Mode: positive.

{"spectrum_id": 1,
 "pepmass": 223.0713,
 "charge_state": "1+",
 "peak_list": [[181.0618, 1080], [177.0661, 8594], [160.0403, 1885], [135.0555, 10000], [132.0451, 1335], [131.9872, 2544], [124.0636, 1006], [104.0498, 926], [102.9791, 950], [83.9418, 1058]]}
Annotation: Likely formula C10H10N2O4 ([M+H]+, ion C10H11N2O4+). Estimated probability 0.85. It comes off at 251 s.
Peak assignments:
104.0498 C7H6N+
124.0636 C6H8N2O+•
132.0451 C8H6NO+ (loss of C2H5NO3)
135.0555 C7H7N2O+ (loss of C3H4O3)
160.0403 C9H6NO2+ (loss of CH5NO2)
177.0661 C9H9N2O2+ (loss of CH2O2)
181.0618 C8H9N2O3+ (loss of C2H2O)

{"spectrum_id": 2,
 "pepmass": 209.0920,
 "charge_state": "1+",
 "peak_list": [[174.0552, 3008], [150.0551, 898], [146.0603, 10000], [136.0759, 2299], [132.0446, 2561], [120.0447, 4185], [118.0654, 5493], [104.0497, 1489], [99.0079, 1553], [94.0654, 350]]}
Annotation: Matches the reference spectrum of Kynurenine. Formula C10H12N2O3, ion [M+H]+, structure Nc1ccccc1C(=O)CC(N)C(=O)O. No standard was run, so an isomer is possible. It comes off at 251 s.
Peak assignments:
94.0654 C6H8N+ (piece *c1ccccc1N)
99.0079 C4H3O3+
104.0497 C7H6N+
118.0654 C8H8N+ (loss of C2H5NO3)
120.0447 C7H6NO+ (piece *C(=O)c1ccccc1N)
132.0446 C8H6NO+ (loss of C2H7NO2)
136.0759 C8H10NO+ (piece *CC(=O)c1ccccc1N)
146.0603 C9H8NO+ (loss of CH5NO2)
150.0551 C8H8NO2+ (loss of C2H5NO)
174.0552 C10H8NO2+ (loss of H2O + NH3)

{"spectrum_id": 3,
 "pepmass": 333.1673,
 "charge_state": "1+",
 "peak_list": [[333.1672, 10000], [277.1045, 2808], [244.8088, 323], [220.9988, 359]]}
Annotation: Ion formula C17H26NaO5+; adduct and structure open. Estimated probability 0.94. It comes off at 576 s.
Peak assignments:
277.1045 C13H18NaO5+ (loss of C4H8)
333.1672 C17H26NaO5+ precursor

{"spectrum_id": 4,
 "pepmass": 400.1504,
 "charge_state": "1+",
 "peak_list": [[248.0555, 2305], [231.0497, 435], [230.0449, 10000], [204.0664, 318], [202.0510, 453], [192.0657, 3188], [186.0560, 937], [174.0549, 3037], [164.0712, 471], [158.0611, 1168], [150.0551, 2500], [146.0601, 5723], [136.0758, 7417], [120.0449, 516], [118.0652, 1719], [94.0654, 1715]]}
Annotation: Ion formula C20H22N3O6+; adduct and structure open. Estimated probability 0.93. It comes off at 487 s.
Peak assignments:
94.0654 C6H8N+
118.0652 C8H8N+
120.0449 C7H6NO+
136.0758 C8H10NO+
146.0601 C9H8NO+
150.0551 C8H8NO2+
158.0611 C10H8NO+
164.0712 C9H10NO2+
174.0549 C10H8NO2+
186.0560 C11H8NO2+
192.0657 C10H10NO3+
202.0510 C11H8NO3+
230.0449 C12H8NO4+
248.0555 C12H10NO5+

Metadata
Acquired on: Thermo Fusion
Material: metabolite standards
Run type: standard
Title: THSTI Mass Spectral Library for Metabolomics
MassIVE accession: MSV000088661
